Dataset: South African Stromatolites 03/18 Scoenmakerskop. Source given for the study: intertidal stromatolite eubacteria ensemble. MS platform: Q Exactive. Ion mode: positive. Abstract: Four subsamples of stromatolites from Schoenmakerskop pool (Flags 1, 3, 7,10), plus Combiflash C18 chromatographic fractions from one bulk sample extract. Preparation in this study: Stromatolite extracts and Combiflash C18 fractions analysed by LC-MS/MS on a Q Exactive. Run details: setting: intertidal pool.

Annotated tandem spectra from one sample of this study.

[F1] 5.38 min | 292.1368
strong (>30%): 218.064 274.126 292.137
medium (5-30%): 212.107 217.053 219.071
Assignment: C16H22NO2S+; most likely C16H21NO2S as [M+H]+. No structure assigned.

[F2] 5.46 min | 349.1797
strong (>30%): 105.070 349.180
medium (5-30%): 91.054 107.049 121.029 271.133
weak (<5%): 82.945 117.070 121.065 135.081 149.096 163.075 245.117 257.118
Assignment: C23H25O3+; most likely C23H24O3 as [M+H]+. No structure assigned.

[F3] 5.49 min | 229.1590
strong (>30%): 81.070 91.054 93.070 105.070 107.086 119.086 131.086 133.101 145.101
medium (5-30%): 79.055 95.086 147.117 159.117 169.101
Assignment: Ion formula C16H21O+; adduct and structure open.

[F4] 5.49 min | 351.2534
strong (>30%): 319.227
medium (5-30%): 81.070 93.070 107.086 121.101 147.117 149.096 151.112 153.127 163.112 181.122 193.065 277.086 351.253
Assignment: Ion formula C21H35O4+; adduct and structure open.

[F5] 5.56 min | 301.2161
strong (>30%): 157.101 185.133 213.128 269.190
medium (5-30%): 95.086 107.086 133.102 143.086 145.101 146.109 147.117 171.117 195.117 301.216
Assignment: Ion formula C20H29O2+; adduct and structure open.
Chance of each structure for C20H28O2 [M+H]+: COC(=O)C=C(C)C=CC=CC=CC1=C(C)CCCC1(C)C (0.21); C=C(C=CC1=C(C)CCCC1(C)C)CC=CC=CC(=O)OC (0.06); COC(=O)C=C(C)C=CC=C(C)C=CC1=C(C)CCCC1C (0.05); none of these (0.68)

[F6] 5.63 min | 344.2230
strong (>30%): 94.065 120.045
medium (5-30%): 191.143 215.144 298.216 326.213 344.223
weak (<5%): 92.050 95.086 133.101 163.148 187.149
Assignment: C21H30NO3+; most likely C21H29NO3 as [M+H]+. No structure assigned.

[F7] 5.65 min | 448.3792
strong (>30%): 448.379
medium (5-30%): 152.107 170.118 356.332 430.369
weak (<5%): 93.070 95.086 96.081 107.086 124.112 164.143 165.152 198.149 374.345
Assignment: Ion formula C28H50NO3+; adduct and structure open.

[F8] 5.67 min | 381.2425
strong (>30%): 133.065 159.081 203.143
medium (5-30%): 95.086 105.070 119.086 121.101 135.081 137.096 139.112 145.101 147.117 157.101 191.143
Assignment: Ion formula C25H33O3+; adduct and structure open.

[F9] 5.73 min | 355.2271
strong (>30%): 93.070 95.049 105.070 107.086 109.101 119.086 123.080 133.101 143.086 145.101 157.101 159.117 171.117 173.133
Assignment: Ion formula C23H31O3+; adduct and structure open.

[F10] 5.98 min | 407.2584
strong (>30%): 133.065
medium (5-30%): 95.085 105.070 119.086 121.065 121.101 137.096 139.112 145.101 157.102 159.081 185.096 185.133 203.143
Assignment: Ion formula probably C27H35O3+.

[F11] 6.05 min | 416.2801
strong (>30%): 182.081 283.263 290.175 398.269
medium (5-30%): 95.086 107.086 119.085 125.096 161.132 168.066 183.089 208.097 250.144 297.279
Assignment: Piericidin-A1-CD, CC=C(C)C(O)C(C)C=C(C)C=CCC(C)=CCc1[nH]c(OC)c(OC)c(=O)c1C or a close isomer (C25H37NO4, [M+H]+). Likely class: Prenol lipids.
Chance of each structure for C25H37NO4 [M+H]+: Piericidin-A1-CD, CC=C(C)C(O)C(C)C=C(C)C=CCC(C)=CCc1[nH]c(OC)c(OC)c(=O)c1C (0.43); COc1[nH]c(CC=C(C)CC=CC(C)=CC(C)C=CC(C)OC)c(C)c(=O)c1OC (0.14); CC=C(C)C(O)C(C)C=CC(C)=CCC(C)=CCc1[nH]c(OC)c(OC)c(=O)c1C (0.10); COc1[nH]c(CC=C(C)CC=CC(C)=CC(C)C=C(C)C(C)O)c(C)c(=O)c1OC (0.09); CC=CC(OC)C(C)C=C(C)C=CCC(C)=CCc1[nH]c(OC)c(OC)c(=O)c1C (0.08); none of these (0.16)

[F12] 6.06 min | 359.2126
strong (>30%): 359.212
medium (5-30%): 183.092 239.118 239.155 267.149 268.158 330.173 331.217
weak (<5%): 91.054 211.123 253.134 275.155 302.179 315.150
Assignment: C24H27N2O+; most likely C24H26N2O as [M+H]+. No structure assigned.

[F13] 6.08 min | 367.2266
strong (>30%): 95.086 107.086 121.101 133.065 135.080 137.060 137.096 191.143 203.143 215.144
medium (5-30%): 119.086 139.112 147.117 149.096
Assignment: Ion formula C24H31O3+; adduct and structure open.

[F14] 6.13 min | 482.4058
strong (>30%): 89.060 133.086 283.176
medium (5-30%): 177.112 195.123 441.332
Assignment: C25H56NO7+; most likely C25H52O7 as [M+NH4]+. No structure assigned. Likely class: Organooxygen compounds.
Chance of each structure for C25H52O7 [M+NH4]+: CCCCCCCCCCCCCOCCOCCOCCOCCOCCOCCO (0.28); CCCCCCCCCCCC(C)OCCOCCOCCOCCOCCOCCO (in silico) (0.06); none of these (0.66)

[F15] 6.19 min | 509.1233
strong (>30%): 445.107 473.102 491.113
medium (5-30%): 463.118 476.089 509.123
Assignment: Ion formula C30H21O8+; adduct and structure open.

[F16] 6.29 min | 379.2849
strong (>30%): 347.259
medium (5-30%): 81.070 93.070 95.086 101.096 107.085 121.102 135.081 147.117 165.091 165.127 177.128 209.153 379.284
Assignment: Ion formula C23H39O4+; adduct and structure open.

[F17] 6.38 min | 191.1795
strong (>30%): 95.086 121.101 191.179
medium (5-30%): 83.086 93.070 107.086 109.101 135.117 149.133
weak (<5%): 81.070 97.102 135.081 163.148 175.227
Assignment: Ion formula C14H23+; adduct and structure open.

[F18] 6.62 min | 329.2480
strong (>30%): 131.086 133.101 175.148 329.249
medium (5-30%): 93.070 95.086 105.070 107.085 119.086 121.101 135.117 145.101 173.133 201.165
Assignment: Ion formula C22H33O2+; adduct and structure open. Likely class: Fatty Acyls.

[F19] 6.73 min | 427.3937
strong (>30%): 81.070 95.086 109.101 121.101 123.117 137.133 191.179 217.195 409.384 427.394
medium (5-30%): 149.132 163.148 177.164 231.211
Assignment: C30H51O+; most likely C30H50O as [M+H]+. No structure assigned.

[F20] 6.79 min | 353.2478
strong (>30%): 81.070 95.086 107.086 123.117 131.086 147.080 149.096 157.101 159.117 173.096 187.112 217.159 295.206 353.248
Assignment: Ion formula C24H33O2+; adduct and structure open.
